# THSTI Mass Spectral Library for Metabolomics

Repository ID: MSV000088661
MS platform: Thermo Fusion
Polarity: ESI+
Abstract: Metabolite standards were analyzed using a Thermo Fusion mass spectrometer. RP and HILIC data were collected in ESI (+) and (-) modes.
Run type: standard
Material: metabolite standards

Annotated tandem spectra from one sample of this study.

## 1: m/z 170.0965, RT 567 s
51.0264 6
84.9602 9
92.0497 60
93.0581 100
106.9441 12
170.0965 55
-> The ion is C12H12N+. Class: Benzene and substituted derivatives.
Peak formulas, by exact mass: 170.0965 precursor; 93.0581 C6H7N+•; 92.0497 C6H6N+ loss of C6H6

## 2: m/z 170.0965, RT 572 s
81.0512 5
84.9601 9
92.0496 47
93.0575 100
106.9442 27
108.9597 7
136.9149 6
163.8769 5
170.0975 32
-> The ion is C12H12N+. Class: Benzene and substituted derivatives.
Peak formulas, by exact mass: 170.0975 precursor; 93.0575 C6H7N+•; 92.0496 C6H6N+ loss of C6H6

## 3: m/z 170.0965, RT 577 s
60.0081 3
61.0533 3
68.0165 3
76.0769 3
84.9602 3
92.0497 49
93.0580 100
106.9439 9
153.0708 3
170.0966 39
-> The ion is C12H12N+. Class: Benzene and substituted derivatives.
Peak formulas, by exact mass: 170.0966 precursor; 93.0580 C6H7N+•; 92.0497 C6H6N+ loss of C6H6

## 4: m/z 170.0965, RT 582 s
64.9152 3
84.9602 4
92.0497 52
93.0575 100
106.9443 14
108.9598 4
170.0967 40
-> The ion is C12H12N+. Class: Benzene and substituted derivatives.
Peak formulas, by exact mass: 170.0967 precursor; 93.0575 C6H7N+•; 92.0497 C6H6N+ loss of C6H6

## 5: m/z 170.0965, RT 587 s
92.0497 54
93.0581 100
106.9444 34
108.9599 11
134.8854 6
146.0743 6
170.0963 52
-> The ion is C12H12N+. Class: Benzene and substituted derivatives.
Peak formulas, by exact mass: 170.0963 precursor; 93.0581 C6H7N+•; 92.0497 C6H6N+ loss of C6H6

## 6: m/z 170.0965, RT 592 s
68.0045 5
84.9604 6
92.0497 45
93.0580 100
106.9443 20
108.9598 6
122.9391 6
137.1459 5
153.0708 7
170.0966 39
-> The ion is C12H12N+. Class: Benzene and substituted derivatives.
Peak formulas, by exact mass: 170.0966 precursor; 153.0708 C12H9+ loss of NH3; 93.0580 C6H7N+•; 92.0497 C6H6N+ loss of C6H6

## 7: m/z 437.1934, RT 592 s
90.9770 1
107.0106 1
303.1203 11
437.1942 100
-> The ion is C24H30NaO6+.
Peak formulas, by exact mass: 437.1942 precursor; 303.1203 C15H20NaO5+; 107.0106 C4H4NaO2+

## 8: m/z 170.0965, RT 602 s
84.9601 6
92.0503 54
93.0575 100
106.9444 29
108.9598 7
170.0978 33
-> The ion is C12H12N+. Class: Benzene and substituted derivatives.
Peak formulas, by exact mass: 170.0978 precursor; 93.0575 C6H7N+•; 92.0503 C6H6N+ loss of C6H6

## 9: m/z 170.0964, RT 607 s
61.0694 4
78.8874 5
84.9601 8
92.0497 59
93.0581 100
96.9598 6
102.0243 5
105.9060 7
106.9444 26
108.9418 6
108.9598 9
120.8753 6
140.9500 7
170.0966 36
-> The ion is C12H12N+. Class: Benzene and substituted derivatives.
Peak formulas, by exact mass: 170.0966 precursor; 93.0581 C6H7N+•; 92.0497 C6H6N+ loss of C6H6

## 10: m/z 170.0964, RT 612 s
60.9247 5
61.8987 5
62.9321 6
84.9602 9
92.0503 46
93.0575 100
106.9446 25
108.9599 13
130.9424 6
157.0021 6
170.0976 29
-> The ion is C12H12N+. Class: Benzene and substituted derivatives.
Peak formulas, by exact mass: 170.0976 precursor; 93.0575 C6H7N+•; 92.0503 C6H6N+ loss of C6H6

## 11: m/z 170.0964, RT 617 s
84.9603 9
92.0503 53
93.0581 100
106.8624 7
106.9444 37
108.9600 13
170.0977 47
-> The ion is C12H12N+. Class: Benzene and substituted derivatives.
Peak formulas, by exact mass: 170.0977 precursor; 93.0581 C6H7N+•; 92.0503 C6H6N+ loss of C6H6

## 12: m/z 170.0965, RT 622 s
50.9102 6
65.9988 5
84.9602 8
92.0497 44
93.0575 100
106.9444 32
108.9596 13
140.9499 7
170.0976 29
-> The ion is C12H12N+. Class: Benzene and substituted derivatives.
Peak formulas, by exact mass: 170.0976 precursor; 93.0575 C6H7N+•; 92.0497 C6H6N+ loss of C6H6

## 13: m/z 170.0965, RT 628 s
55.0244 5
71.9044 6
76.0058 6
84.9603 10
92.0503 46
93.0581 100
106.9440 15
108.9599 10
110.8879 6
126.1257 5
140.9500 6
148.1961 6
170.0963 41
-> The ion is C12H12N+. Class: Benzene and substituted derivatives.
Peak formulas, by exact mass: 170.0963 precursor; 93.0581 C6H7N+•; 92.0503 C6H6N+ loss of C6H6

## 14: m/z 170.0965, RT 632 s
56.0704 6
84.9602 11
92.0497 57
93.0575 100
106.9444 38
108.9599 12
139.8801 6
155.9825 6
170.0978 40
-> The ion is C12H12N+. Class: Benzene and substituted derivatives.
Peak formulas, by exact mass: 170.0978 precursor; 93.0575 C6H7N+•; 92.0497 C6H6N+ loss of C6H6

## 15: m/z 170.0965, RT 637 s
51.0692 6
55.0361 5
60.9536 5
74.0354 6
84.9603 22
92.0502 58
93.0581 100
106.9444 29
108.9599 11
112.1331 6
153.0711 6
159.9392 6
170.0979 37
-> The ion is C12H12N+. Class: Benzene and substituted derivatives.
Peak formulas, by exact mass: 170.0979 precursor; 153.0711 C12H9+ loss of NH3; 93.0581 C6H7N+•; 92.0502 C6H6N+ loss of C6H6

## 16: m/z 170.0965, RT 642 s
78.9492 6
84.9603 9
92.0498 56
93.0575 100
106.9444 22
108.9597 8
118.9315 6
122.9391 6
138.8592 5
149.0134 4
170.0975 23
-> The ion is C12H12N+. Class: Benzene and substituted derivatives.
Peak formulas, by exact mass: 170.0975 precursor; 93.0575 C6H7N+•; 92.0498 C6H6N+ loss of C6H6

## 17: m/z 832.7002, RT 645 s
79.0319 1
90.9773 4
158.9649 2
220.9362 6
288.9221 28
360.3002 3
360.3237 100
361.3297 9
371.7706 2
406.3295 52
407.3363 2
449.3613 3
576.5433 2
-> Unassigned.

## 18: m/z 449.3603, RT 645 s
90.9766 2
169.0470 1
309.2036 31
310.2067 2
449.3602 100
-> Ion C26H50NaO4+, likely [M+Na]+ of C26H50O4; structure open. Class: Fatty Acyls.
Peak formulas, by exact mass: 449.3602 precursor; 309.2036 C16H30NaO4+
Candidates for C26H50O4 [M+Na]+, with the chance of each: bis(8-methylnonyl) hexanedioate, CC(C)CCCCCCCOC(=O)CCCCC(=O)OCCCCCCCC(C)C, p=0.24; bis(2-propylheptyl) hexanedioate, CCCCCC(CCC)COC(=O)CCCCC(=O)OCC(CCC)CCCCC, p=0.13; bis(2-ethyloctyl) hexanedioate, CCCCCCC(CC)COC(=O)CCCCC(=O)OCC(CC)CCCCCC, p=0.05; bis(5-methyl-2-propan-2-ylhexyl) hexanedioate, CC(C)CCC(COC(=O)CCCCC(=O)OCC(CCC(C)C)C(C)C)C(C)C, p=0.04; not listed, p=0.54

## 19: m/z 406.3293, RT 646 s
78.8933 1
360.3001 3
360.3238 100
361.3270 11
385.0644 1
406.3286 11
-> The ion is C23H45NNaO3+.
Peak formulas, by exact mass: 406.3286 precursor; 360.3238 C22H43NNaO+ loss of CH2O2
Candidates for C23H45NO3 [M+Na]+, with the chance of each: Serinolamide A, CCCCCCCCCCCCCC=CCCC(=O)N(C)C(CO)COC, p=0.28; 11-(dodecanoylamino)undecanoic acid, CCCCCCCCCCCC(=O)NCCCCCCCCCCC(=O)O, p=0.03; not listed, p=0.69

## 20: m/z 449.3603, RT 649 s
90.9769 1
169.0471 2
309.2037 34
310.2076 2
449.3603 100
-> Ion C26H50NaO4+, likely [M+Na]+ of C26H50O4; structure open. Class: Fatty Acyls.
Peak formulas, by exact mass: 449.3603 precursor; 309.2037 C16H30NaO4+; 169.0471 C6H10NaO4+
Candidates for C26H50O4 [M+Na]+, with the chance of each: bis(8-methylnonyl) hexanedioate, CC(C)CCCCCCCOC(=O)CCCCC(=O)OCCCCCCCC(C)C, p=0.24; bis(2-propylheptyl) hexanedioate, CCCCCC(CCC)COC(=O)CCCCC(=O)OCC(CCC)CCCCC, p=0.13; bis(2-ethyloctyl) hexanedioate, CCCCCCC(CC)COC(=O)CCCCC(=O)OCC(CC)CCCCCC, p=0.05; bis(5-methyl-2-propan-2-ylhexyl) hexanedioate, CC(C)CCC(COC(=O)CCCCC(=O)OCC(CCC(C)C)C(C)C)C(C)C, p=0.04; not listed, p=0.54

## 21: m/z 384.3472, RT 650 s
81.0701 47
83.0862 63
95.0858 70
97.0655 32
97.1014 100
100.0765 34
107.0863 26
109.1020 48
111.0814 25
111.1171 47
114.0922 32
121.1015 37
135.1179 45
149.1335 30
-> Ion C23H46NO3+, likely [M+H]+ of C23H45NO3; structure open. Class: Fatty Acyls.
Peak formulas, by exact mass: 149.1335 C11H17+; 135.1179 C10H15+; 121.1015 C9H13+; 114.0922 C6H12NO+; 111.1171 C8H15+; 111.0814 C7H11O+; 109.1020 C8H13+; 107.0863 C8H11+; 100.0765 C5H10NO+; 97.1014 C7H13+; 97.0655 C6H9O+; 95.0858 C7H11+; 83.0862 C6H11+; 81.0701 C6H9+
Candidates for C23H45NO3 [M+H]+, with the chance of each: 23-amino-23-oxotricosanoic acid, NC(=O)CCCCCCCCCCCCCCCCCCCCCC(=O)O, p=0.13; not listed, p=0.87

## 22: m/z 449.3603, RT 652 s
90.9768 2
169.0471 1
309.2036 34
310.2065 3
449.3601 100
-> Ion C26H50NaO4+, likely [M+Na]+ of C26H50O4; structure open. Class: Fatty Acyls.
Peak formulas, by exact mass: 449.3601 precursor; 309.2036 C16H30NaO4+
Candidates for C26H50O4 [M+Na]+, with the chance of each: bis(8-methylnonyl) hexanedioate, CC(C)CCCCCCCOC(=O)CCCCC(=O)OCCCCCCCC(C)C, p=0.24; bis(2-propylheptyl) hexanedioate, CCCCCC(CCC)COC(=O)CCCCC(=O)OCC(CCC)CCCCC, p=0.13; bis(2-ethyloctyl) hexanedioate, CCCCCCC(CC)COC(=O)CCCCC(=O)OCC(CC)CCCCCC, p=0.05; bis(5-methyl-2-propan-2-ylhexyl) hexanedioate, CC(C)CCC(COC(=O)CCCCC(=O)OCC(CCC(C)C)C(C)C)C(C)C, p=0.04; not listed, p=0.54

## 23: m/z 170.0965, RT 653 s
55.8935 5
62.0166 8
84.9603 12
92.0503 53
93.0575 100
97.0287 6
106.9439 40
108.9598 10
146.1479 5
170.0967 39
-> The ion is C12H12N+. Class: Benzene and substituted derivatives.
Peak formulas, by exact mass: 170.0967 precursor; 93.0575 C6H7N+•; 92.0503 C6H6N+ loss of C6H6

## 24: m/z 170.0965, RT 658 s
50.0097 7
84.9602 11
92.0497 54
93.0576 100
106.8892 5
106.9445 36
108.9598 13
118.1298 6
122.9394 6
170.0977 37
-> The ion is C12H12N+. Class: Benzene and substituted derivatives.
Peak formulas, by exact mass: 170.0977 precursor; 93.0576 C6H7N+•; 92.0497 C6H6N+ loss of C6H6

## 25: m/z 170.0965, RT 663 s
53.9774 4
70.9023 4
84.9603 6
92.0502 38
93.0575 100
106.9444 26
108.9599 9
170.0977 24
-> The ion is C12H12N+. Class: Benzene and substituted derivatives.
Peak formulas, by exact mass: 170.0977 precursor; 93.0575 C6H7N+•; 92.0502 C6H6N+ loss of C6H6

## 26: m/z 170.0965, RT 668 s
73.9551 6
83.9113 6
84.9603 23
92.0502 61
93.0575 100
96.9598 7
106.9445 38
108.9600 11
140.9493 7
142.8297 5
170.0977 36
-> The ion is C12H12N+. Class: Benzene and substituted derivatives.
Peak formulas, by exact mass: 170.0977 precursor; 93.0575 C6H7N+•; 92.0502 C6H6N+ loss of C6H6

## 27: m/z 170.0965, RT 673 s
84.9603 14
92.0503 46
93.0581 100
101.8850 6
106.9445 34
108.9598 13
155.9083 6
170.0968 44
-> The ion is C12H12N+. Class: Benzene and substituted derivatives.
Peak formulas, by exact mass: 170.0968 precursor; 93.0581 C6H7N+•; 92.0503 C6H6N+ loss of C6H6

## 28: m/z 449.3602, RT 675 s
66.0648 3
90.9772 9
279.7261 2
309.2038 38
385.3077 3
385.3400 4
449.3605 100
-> Ion C26H50NaO4+, likely [M+Na]+ of C26H50O4; structure open. Class: Fatty Acyls.
Peak formulas, by exact mass: 449.3605 precursor; 309.2038 C16H30NaO4+
Candidates for C26H50O4 [M+Na]+, with the chance of each: bis(8-methylnonyl) hexanedioate, CC(C)CCCCCCCOC(=O)CCCCC(=O)OCCCCCCCC(C)C, p=0.14; didecyl hexanedioate, CCCCCCCCCCOC(=O)CCCCC(=O)OCCCCCCCCCC, p=0.04; bis(2-propylheptyl) hexanedioate, CCCCCC(CCC)COC(=O)CCCCC(=O)OCC(CCC)CCCCC, p=0.03; CC(C)CCCC(C)CCOC(=O)CCCCC(=O)OCCC(C)CCCC(C)C (in silico), p=0.03; not listed, p=0.76

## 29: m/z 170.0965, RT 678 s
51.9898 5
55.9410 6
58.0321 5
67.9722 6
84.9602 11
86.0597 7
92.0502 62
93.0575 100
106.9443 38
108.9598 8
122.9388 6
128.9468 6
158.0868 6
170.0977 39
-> The ion is C12H12N+. Class: Benzene and substituted derivatives.
Peak formulas, by exact mass: 170.0977 precursor; 93.0575 C6H7N+•; 92.0502 C6H6N+ loss of C6H6

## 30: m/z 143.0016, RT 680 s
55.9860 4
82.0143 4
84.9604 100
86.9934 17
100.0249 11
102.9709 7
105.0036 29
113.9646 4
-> Unknown.
